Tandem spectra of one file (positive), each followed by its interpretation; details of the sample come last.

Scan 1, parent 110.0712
(62.9507) 3.8, (75.9269) 3.1, (83.0604) 32.6 = C4H7N2+ loss of HCN, (93.0449) 19.9 = C5H5N2+ loss of NH3, (101.0610) 3.7, (107.9565) 3.8, (110.0713) 100.0 = precursor.
Annotation: Composition C5H8N3+; not identified further. May be an in-source fragment. RT = 6.5 min

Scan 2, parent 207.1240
(83.0604) 8.3 = C4H7N2+, (124.0870) 14.4 = C6H10N3+ loss of C4H5NO, (148.0869) 17.4 = C8H10N3+ loss of C2H5NO, (165.1136) 100.0 = C8H13N4+ loss of C2H2O, (166.0976) 20.1 = C8H12N3O+ loss of C2H3N, (207.1240) 19.0 = precursor.
Annotation: Ion C10H15N4O+, likely [M+H]+ of C10H14N4O; structure open. RT = 6.5 min

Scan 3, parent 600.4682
(57.0702) 3.3, (63.0485) 3.2, (70.9457) 3.3, (87.0440) 6.1 = C4H7O2+, (89.0597) 100.0 = C4H9O2+, (111.9696) 3.3, (130.0862) 3.3, (133.0860) 64.5 = C6H13O3+, (177.1120) 13.7 = C8H17O4+, (199.7626) 3.2, (257.8571) 3.2, (270.9549) 3.9, (420.3294) 3.4, (456.4859) 3.3, (570.2776) 3.7, (579.9146) 3.4, (595.3730) 3.7.
Annotation: [M+NH4]+ of C30H62O10: Polidocanol, CCCCCCCCCCCCOCCOCCOCCOCCOCCOCCOCCOCCOCCO, or an isomer much like it. RT = 6.5 min.
Candidates for C30H62O10 [M+NH4]+, with the chance of each: Polidocanol, CCCCCCCCCCCCOCCOCCOCCOCCOCCOCCOCCOCCOCCO: 0.43; something else: 0.57

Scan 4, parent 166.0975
(124.0870) 100.0 = C6H10N3+ loss of C2H2O, (125.0710) 10.2 = C6H9N2O+ loss of C2H3N, (148.0870) 5.7 = C8H10N3+ loss of H2O, (166.0976) 82.0 = precursor.
Annotation: Composition C8H12N3O+; not identified further. RT = 6.5 min

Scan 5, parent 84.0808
(56.0497) 18.2 = C3H6N+ loss of C2H4, (67.0734) 2.6, (72.0453) 2.6, (84.0808) 100.0 = precursor.
Annotation: Ion C5H10N+, likely [M+H]+ of C5H9N; structure open. RT = 6.5 min.
Candidates for C5H9N [M+H]+, with the chance of each: Pentanenitrile, CCCCC#N: 0.18; 2-Methylbutyronitrile, CCC(C)C#N: 0.04; something else: 0.78

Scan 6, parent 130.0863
(60.0558) 11.2, (70.0652) 28.2 = C4H8N+ loss of C2H4O2, (71.0492) 26.2 = C4H7O+ loss of C2H5NO, (84.0444) 4.2 = C4H6NO+ loss of C2H6O, (84.0808) 100.0 = C5H10N+ loss of CH2O2, (130.0863) 33.5 = precursor.
Annotation: Composition C6H12NO2+; not identified further. Class: Carboxylic acids and derivatives. RT = 6.5 min

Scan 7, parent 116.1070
(60.0446) 23.9 = C2H6NO+ loss of C4H8, (70.0652) 100.0 = C4H8N+ loss of C2H6O, (74.0237) 3.5.
Annotation: Composition C6H14NO+; not identified further. RT = 6.5 min

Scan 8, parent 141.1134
(58.0653) 5.2 = C3H8N+ loss of C3H5N3, (71.0604) 5.1 = C3H7N2+ loss of C3H6N2, (85.0760) 31.4 = C4H9N2+ loss of C2H4N2, (98.0713) 18.8 = C4H8N3+ loss of C2H5N, (112.0869) 65.8 = C5H10N3+ loss of CH3N, (141.1135) 100.0 = precursor.
Annotation: Level 2: Methenamine | C6H12N4 | [M+H]+ | C1N2CN3CN1CN(C2)C3. RT = 6.5 min

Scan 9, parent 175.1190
(60.0558) 48.4, (70.0652) 46.8 = C4H8N+, (72.0808) 4.3 = C4H10N+, (112.0869) 5.9 = C5H10N3+ loss of CH5NO2, (115.0867) 1.9 = C5H11N2O+ loss of CH4N2O, (116.0706) 53.7 = C5H10NO2+ (*CCCC(N)C(=O)O), (130.0975) 20.0 = C5H12N3O+ loss of CH3NO, (157.1086) 3.2 = C6H13N4O+ loss of H2O, (158.0925) 23.0 = C6H12N3O2+ loss of NH3, (175.1190) 100.0 = precursor.
Annotation: [M+H]+, C6H14N4O2, N=C(N)NCCCC(N)C(=O)O, Arginine [level 2]. Compound class: Organic acids and derivatives > Carboxylic acids and derivatives. RT = 6.6 min

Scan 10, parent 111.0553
(82.0526) 25.9, (83.0604) 49.2 = C4H7N2+ loss of CO, (111.0553) 100.0 = precursor.
Annotation: Composition C5H7N2O+; not identified further. Class: Azoles. May be an in-source fragment. RT = 6.6 min

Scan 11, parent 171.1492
(72.0444) 29.8 = C3H6NO+ loss of C6H13N, (88.9524) 9.4, (89.0710) 48.5 = C3H9N2O+ loss of C6H10, (116.8642) 5.5, (135.9807) 7.1, (171.1493) 100.0 = precursor.
Annotation: Ion C9H19N2O+, likely [M+H]+ of C9H18N2O; structure open. RT = 6.6 min.
Candidates for C9H18N2O [M+H]+, with the chance of each: 3-Cyclohexyl-1,1-dimethylurea, CN(C)C(=O)NC1CCCCC1: 0.28; something else: 0.72

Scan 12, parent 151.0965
(88.9300) 5.5, (89.0598) 100.0 = C4H9O2+ loss of C2H6O2, (128.0195) 12.0.
Annotation: Ion C6H15O4+, likely [M+H]+ of C6H14O4; structure open. RT = 6.6 min.
Candidates for C6H14O4 [M+H]+, with the chance of each: Triethylene glycol, OCCOCCOCCO: 0.41; something else: 0.59

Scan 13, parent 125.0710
(50.9957) 1.6, (51.0612) 1.7, (83.0604) 2.3 = C4H7N2+ loss of C2H2O, (84.0444) 34.9 = C4H6NO+ loss of C2H3N, (108.0441) 1.8 = C6H6NO+ loss of NH3, (122.9303) 1.6, (125.0710) 100.0 = precursor.
Annotation: Composition C6H9N2O+; not identified further. RT = 6.6 min

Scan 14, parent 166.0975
(120.0808) 3.3, (124.0870) 100.0 = C6H10N3+ loss of C2H2O, (125.0710) 11.9 = C6H9N2O+ loss of C2H3N, (148.0868) 4.4 = C8H10N3+ loss of H2O, (166.0976) 85.7 = precursor.
Annotation: Composition C8H12N3O+; not identified further. Class: Organonitrogen compounds. RT = 6.6 min

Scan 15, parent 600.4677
(74.9178) 3.6, (89.0597) 100.0 = C4H9O2+, (133.0859) 63.2 = C6H13O3+, (177.1123) 15.2 = C8H17O4+, (250.7202) 3.8, (286.6919) 4.0, (312.7131) 3.4, (558.5245) 4.0.
Annotation: [M+NH4]+ of C30H62O10: Polidocanol, CCCCCCCCCCCCOCCOCCOCCOCCOCCOCCOCCOCCOCCO, or an isomer much like it. Class: Organooxygen compounds. RT = 6.7 min.
Candidates for C30H62O10 [M+NH4]+, with the chance of each: Polidocanol, CCCCCCCCCCCCOCCOCCOCCOCCOCCOCCOCCOCCOCCO: 0.43; something else: 0.57

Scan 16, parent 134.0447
(54.9562) 5.0, (70.0651) 13.9, (71.0685) 27.9, (74.0237) 100.0 = C2H4NO2+ loss of C2H4O2, (88.0393) 67.5 = C3H6NO2+ loss of CH2O2, (96.0952) 4.3, (116.0341) 9.5 = C4H6NO3+ loss of H2O, (117.0739) 10.7, (134.0449) 5.2 = precursor.
Annotation: [M+H]+ of C4H7NO4: Aspartic acid, NC(CC(=O)O)C(=O)O. Class: Carboxylic acids and derivatives. RT = 6.7 min.
Candidates for C4H7NO4 [M+H]+, with the chance of each: Aspartic acid, NC(CC(=O)O)C(=O)O: 0.94; something else: 0.06

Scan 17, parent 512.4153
(89.0597) 100.0 = C4H9O2+, (133.0860) 81.0 = C6H13O3+, (174.8969) 3.1, (177.1124) 18.8 = C8H17O4+, (314.9513) 3.2, (327.2015) 7.5 = C14H31O8+, (436.3977) 3.2.
Annotation: Ion C26H58NO8+, likely [M+NH4]+ of C26H54O8; structure open. Class: Organooxygen compounds. RT = 6.7 min.
Candidates for C26H54O8 [M+NH4]+, with the chance of each: Dodecylheptaglycol, CCCCCCCCCCCCOCCOCCOCCOCCOCCOCCOCCO: 0.30; CCCCCCCCCCC(C)OCCOCCOCCOCCOCCOCCOCCO (in silico): 0.05; something else: 0.65

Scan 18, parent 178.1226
(58.0653) 11.2 = C3H8N+, (81.0717) 5.3, (88.0216) 10.8, (119.0492) 35.0 = C8H7O+ loss of C3H9N, (172.9524) 5.4, (178.1228) 100.0 = precursor.
Annotation: Ion C11H16NO+, likely [M+H]+ of C11H15NO; structure open. RT = 6.7 min

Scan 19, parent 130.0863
(57.0701) 43.1 = C4H9+ loss of C2H3NO2, (59.0606) 13.4, (60.0558) 39.3, (64.9742) 8.9, (70.0652) 100.0 = C4H8N+ loss of C2H4O2, (71.0492) 76.1 = C4H7O+ loss of C2H5NO, (74.0964) 26.5 = C4H12N+ loss of C2O2, (74.9207) 8.1, (84.0443) 42.3 = C4H6NO+ loss of C2H6O, (84.0808) 58.2 = C5H10N+ loss of CH2O2, (87.0554) 9.1, (88.0758) 12.2 = C4H10NO+ loss of C2H2O, (111.0512) 8.3, (130.0862) 17.9 = precursor.
Annotation: Composition C6H12NO2+; not identified further. RT = 6.7 min

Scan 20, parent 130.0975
(57.0701) 30.0 = C4H9+ loss of CH3N3O, (59.0606) 23.5 = C2H7N2+ loss of C3H5NO, (60.0558) 33.3, (70.0652) 100.0 = C4H8N+ loss of CH4N2O, (71.0493) 87.4 = C4H7O+ loss of CH5N3, (74.0965) 56.5 = C4H12N+ loss of CN2O, (84.0443) 58.6 = C4H6NO+ loss of CH6N2, (84.0808) 57.3, (88.0759) 11.6 = C4H10NO+ loss of CH2N2, (90.0755) 10.0, (119.9624) 11.9, (130.0974) 80.5 = precursor.
Annotation: Composition C5H12N3O+; not identified further. May be an in-source fragment. RT = 6.7 min

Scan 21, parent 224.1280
(50.0075) 5.0, (54.0196) 4.6, (58.0653) 13.4 = C3H8N+, (60.0810) 8.2 = C3H10N+, (93.0700) 13.3 = C7H9+, (121.0647) 19.0 = C8H9O+, (134.8725) 6.1, (155.9750) 9.8, (165.0547) 48.4 = C9H9O3+ loss of C3H9N, (200.9732) 7.4, (224.1282) 100.0 = precursor.
Annotation: Composition C12H18NO3+; not identified further. RT = 6.7 min

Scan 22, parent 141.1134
(58.0653) 7.1 = C3H8N+ loss of C3H5N3, (71.0604) 4.6 = C3H7N2+ loss of C3H6N2, (85.0760) 32.0 = C4H9N2+ loss of C2H4N2, (98.0713) 20.8 = C4H8N3+ loss of C2H5N, (112.0870) 64.8 = C5H10N3+ loss of CH3N, (141.1135) 100.0 = precursor.
Annotation: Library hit: Methenamine; C6H12N4; [M+H]+; C1N2CN3CN1CN(C2)C3. RT = 6.7 min

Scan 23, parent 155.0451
(81.0448) 12.2 = C4H5N2+ loss of C2H2O3, (93.8962) 4.3, (109.0397) 100.0 = C5H5N2O+ loss of CH2O2, (111.0555) 9.1 = C5H7N2O+ loss of CO2, (155.0453) 8.8 = precursor.
Annotation: Ion C6H7N2O3+, likely [M+H]+ of C6H6N2O3; structure open. RT = 6.7 min

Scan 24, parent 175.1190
(60.0558) 48.9, (70.0652) 43.8 = C4H8N+, (72.0808) 3.2 = C4H10N+, (112.0869) 4.1 = C5H10N3+ loss of CH5NO2, (114.1026) 1.9 = C5H12N3+ loss of CH3NO2, (116.0706) 60.5 = C5H10NO2+ (*CCCC(N)C(=O)O), (130.0975) 18.9 = C5H12N3O+ loss of CH3NO, (134.0445) 1.9, (157.1088) 4.2 = C6H13N4O+ loss of H2O, (158.0925) 22.0 = C6H12N3O2+ loss of NH3, (175.1190) 100.0 = precursor.
Annotation: Arginine, C6H14N4O2, [M+H]+, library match (level 2). SMILES N=C(N)NCCCC(N)C(=O)O. RT = 6.7 min

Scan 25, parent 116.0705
(60.0446) 16.1 = C2H6NO+ loss of C3H4O, (70.0652) 100.0 = C4H8N+ loss of CH2O2, (116.0706) 23.6 = precursor.
Annotation: Composition C5H10NO2+; not identified further. Class: Carboxylic acids and derivatives. RT = 6.8 min

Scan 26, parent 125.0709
(83.0603) 3.6 = C4H7N2+ loss of C2H2O, (84.0444) 38.6 = C4H6NO+ loss of C2H3N, (97.0761) 3.2 = C5H9N2+ loss of CO, (125.0710) 100.0 = precursor.
Annotation: Composition C6H9N2O+; not identified further. RT = 6.8 min

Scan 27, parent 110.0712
(53.9730) 5.0, (66.8889) 5.1, (77.0113) 5.6, (83.0604) 17.8 = C4H7N2+ loss of HCN, (93.0447) 17.5 = C5H5N2+ loss of NH3, (110.0713) 100.0 = precursor.
Annotation: Ion C5H8N3+, likely [M+H]+ of C5H7N3; structure open. RT = 6.8 min.
Candidates for C5H7N3 [M+H]+, with the chance of each: 2,3-Diaminopyridine, Nc1cccnc1N: 0.46; something else: 0.54

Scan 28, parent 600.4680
(71.0858) 4.3 = C5H11+, (87.0439) 4.8 = C4H7O2+, (89.0597) 100.0 = C4H9O2+, (130.0867) 4.7, (133.0860) 57.3 = C6H13O3+, (177.1125) 13.5 = C8H17O4+, (233.9015) 3.2, (256.1146) 3.5, (324.7297) 3.9, (341.6547) 4.3, (497.8184) 4.5.
Annotation: [M+NH4]+ of C30H62O10: Polidocanol, CCCCCCCCCCCCOCCOCCOCCOCCOCCOCCOCCOCCOCCO, or an isomer much like it. Class: Organooxygen compounds. RT = 6.8 min.
Candidates for C30H62O10 [M+NH4]+, with the chance of each: Polidocanol, CCCCCCCCCCCCOCCOCCOCCOCCOCCOCCOCCOCCOCCO: 0.42; something else: 0.58

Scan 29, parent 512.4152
(52.9296) 3.0, (52.9776) 3.2, (57.0700) 4.1 = C4H9+, (68.0862) 3.6, (87.0441) 3.7, (89.0597) 100.0 = C4H9O2+, (133.0860) 70.4 = C6H13O3+, (150.9186) 3.9, (177.1122) 11.9 = C8H17O4+, (250.7467) 3.2, (293.3572) 3.6, (327.2015) 6.5 = C14H31O8+, (501.1670) 3.4.
Annotation: Ion C26H58NO8+, likely [M+NH4]+ of C26H54O8; structure open. Class: Organooxygen compounds. RT = 6.8 min.
Candidates for C26H54O8 [M+NH4]+, with the chance of each: Dodecylheptaglycol, CCCCCCCCCCCCOCCOCCOCCOCCOCCOCCOCCO: 0.30; CCCCCCCCCCC(C)OCCOCCOCCOCCOCCOCCOCCO (in silico): 0.05; something else: 0.65

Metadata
Sample origin: Komagataella phaffii
Mass spectrometer: Q Exactive HF
Run details: method: HILIC BEH Amide, positive mode, ddMS2, Q Exactive HF; carbon isotope: 12C (unlabelled)
Title: Komagataella phaffii metabolites BEH Amide 10mM HCOONH4 15min
Accession: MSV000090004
